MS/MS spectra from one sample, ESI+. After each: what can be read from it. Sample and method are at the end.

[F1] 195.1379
Mz = 81.071, rel_int = 999, ann = C6H9+; Mz = 93.070, rel_int = 782, ann = C7H9+; Mz = 67.055, rel_int = 747, ann = C5H7+; Mz = 79.055, rel_int = 540, ann = C6H7+; Mz = 95.086, rel_int = 507, ann = C7H11+; Mz = 91.055, rel_int = 374, ann = C7H7+; Mz = 83.050, rel_int = 328, ann = C5H7O+; Mz = 107.086, rel_int = 324, ann = C8H11+ loss of C4H8O2; Mz = 135.117, rel_int = 319, ann = C10H15+ loss of C2H4O2; Mz = 195.138, rel_int = 230, ann = C12H19O2+ precursor; Mz = 81.034, rel_int = 221, ann = C5H5O+; Mz = 55.055, rel_int = 200, ann = C4H7+; Mz = 159.117, rel_int = 195, ann = C12H15+ loss of 2 H2O; Mz = 97.065, rel_int = 193, ann = C6H9O+ loss of C6H10O; Mz = 131.086, rel_int = 180, ann = C10H11+ loss of C2H8O2; Mz = 149.132, rel_int = 173, ann = C11H17+ loss of CH2O2; Mz = 95.050, rel_int = 171, ann = C6H7O+; Mz = 133.101, rel_int = 169, ann = C10H13+ loss of C2H6O2
Call: Composition C12H19O2+; not identified further. CE 27.5.

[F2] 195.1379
Mz = 81.070, rel_int = 999, ann = C6H9+; Mz = 93.070, rel_int = 715, ann = C7H9+; Mz = 67.055, rel_int = 665, ann = C5H7+; Mz = 79.055, rel_int = 528, ann = C6H7+; Mz = 95.086, rel_int = 423, ann = C7H11+; Mz = 91.055, rel_int = 415, ann = C7H7+; Mz = 135.117, rel_int = 314, ann = C10H15+ loss of C2H4O2; Mz = 107.086, rel_int = 286, ann = C8H11+ loss of C4H8O2; Mz = 83.050, rel_int = 268, ann = C5H7O+; Mz = 55.055, rel_int = 214, ann = C4H7+; Mz = 195.138, rel_int = 197, ann = C12H19O2+ precursor; Mz = 81.034, rel_int = 190, ann = C5H5O+; Mz = 159.117, rel_int = 181, ann = C12H15+ loss of 2 H2O; Mz = 149.132, rel_int = 180, ann = C11H17+ loss of CH2O2; Mz = 131.086, rel_int = 175, ann = C10H11+ loss of C2H8O2; Mz = 69.071, rel_int = 169, ann = C5H9+; Mz = 133.101, rel_int = 169, ann = C10H13+ loss of C2H6O2; Mz = 97.065, rel_int = 166, ann = C6H9O+ loss of C6H10O
Call: Composition C12H19O2+; not identified further. CE 27.5.

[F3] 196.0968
Mz = 196.097, rel_int = 999, ann = C10H14NO3+ precursor; Mz = 81.034, rel_int = 663, ann = C5H5O+; Mz = 150.091, rel_int = 551, ann = C9H12NO+ loss of CH2O2; Mz = 119.019, rel_int = 518; Mz = 70.066, rel_int = 514, ann = C4H8N+; Mz = 83.050, rel_int = 503, ann = C5H7O+; Mz = 114.055, rel_int = 475, ann = C5H8NO2+ loss of C5H6O; Mz = 178.086, rel_int = 420, ann = C10H12NO2+ loss of H2O; Mz = 152.070, rel_int = 312, ann = C8H10NO2+ loss of C2H4O; Mz = 106.065, rel_int = 311, ann = C7H8N+ loss of C3H6O3; Mz = 68.050, rel_int = 247, ann = C4H6N+; Mz = 56.966, rel_int = 222; Mz = 150.969, rel_int = 219; Mz = 160.076, rel_int = 212, ann = C10H10NO+ loss of 2 H2O; Mz = 173.030, rel_int = 210; Mz = 116.071, rel_int = 207, ann = C5H10NO2+ loss of C5H4O; Mz = 53.039, rel_int = 191, ann = C4H5+; Mz = 69.034, rel_int = 188, ann = C4H5O+
Call: Composition C10H14NO3+; not identified further. CE 27.5.
Candidates, with the chance of each: 1-pent-4-ynoylpyrrolidine-2-carboxylic acid, C#CCCC(=O)N1CCCC1C(=O)O as [M+H]+ (42%) | 1-(furan-2-ylmethyl)pyrrolidine-2-carboxylic acid, O=C(O)C1CCCN1Cc1ccco1 as [M+H]+ (8%) | Difurfuryl ether, c1coc(COCc2ccco2)c1 as [M+NH4]+ (4%) | none of these (46%)

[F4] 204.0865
Mz = 126.055, rel_int = 999, ann = C6H8NO2+ loss of C2H6O3; Mz = 204.087, rel_int = 985, ann = C8H14NO5+ precursor; Mz = 84.045, rel_int = 851, ann = C4H6NO+; Mz = 96.045, rel_int = 671, ann = C5H6NO+; Mz = 97.029, rel_int = 643, ann = C5H5O2+; Mz = 114.055, rel_int = 547, ann = C5H8NO2+ loss of C3H6O3; Mz = 68.050, rel_int = 318, ann = C4H6N+; Mz = 149.023, rel_int = 198; Mz = 60.045, rel_int = 191, ann = C2H6NO+; Mz = 144.066, rel_int = 163, ann = C6H10NO3+ loss of C2H4O2; Mz = 110.060, rel_int = 156, ann = C6H8NO+ loss of C2H6O4; Mz = 187.098, rel_int = 145; Mz = 54.051, rel_int = 104
Call: Composition C8H14NO5+; not identified further. Class: Organooxygen compounds. CE 27.5.

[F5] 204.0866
Mz = 126.055, rel_int = 999, ann = C6H8NO2+ loss of C2H6O3; Mz = 97.029, rel_int = 885, ann = C5H5O2+; Mz = 96.045, rel_int = 822, ann = C5H6NO+; Mz = 84.045, rel_int = 809, ann = C4H6NO+; Mz = 204.087, rel_int = 723, ann = C8H14NO5+ precursor; Mz = 114.055, rel_int = 720, ann = C5H8NO2+ loss of C3H6O3; Mz = 68.050, rel_int = 416, ann = C4H6N+; Mz = 60.045, rel_int = 287, ann = C2H6NO+; Mz = 85.029, rel_int = 204, ann = C4H5O2+; Mz = 163.097, rel_int = 173; Mz = 110.060, rel_int = 146, ann = C6H8NO+ loss of C2H6O4; Mz = 138.055, rel_int = 142, ann = C7H8NO2+ loss of CH6O3; Mz = 122.071, rel_int = 136; Mz = 168.066, rel_int = 131, ann = C8H10NO3+ loss of 2 H2O; Mz = 186.076, rel_int = 130, ann = C8H12NO4+ loss of H2O; Mz = 61.029, rel_int = 113, ann = C2H5O2+; Mz = 144.065, rel_int = 112, ann = C6H10NO3+ loss of C2H4O2; Mz = 95.061, rel_int = 108
Call: Composition C8H14NO5+; not identified further. Class: Organooxygen compounds. CE 27.5.

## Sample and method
Species named by the depositors: Passiflora edulis
Instrument: Q Exactive
Title: Reference metabolome of Passiflora edulis, several tissues, redundant spectra removed
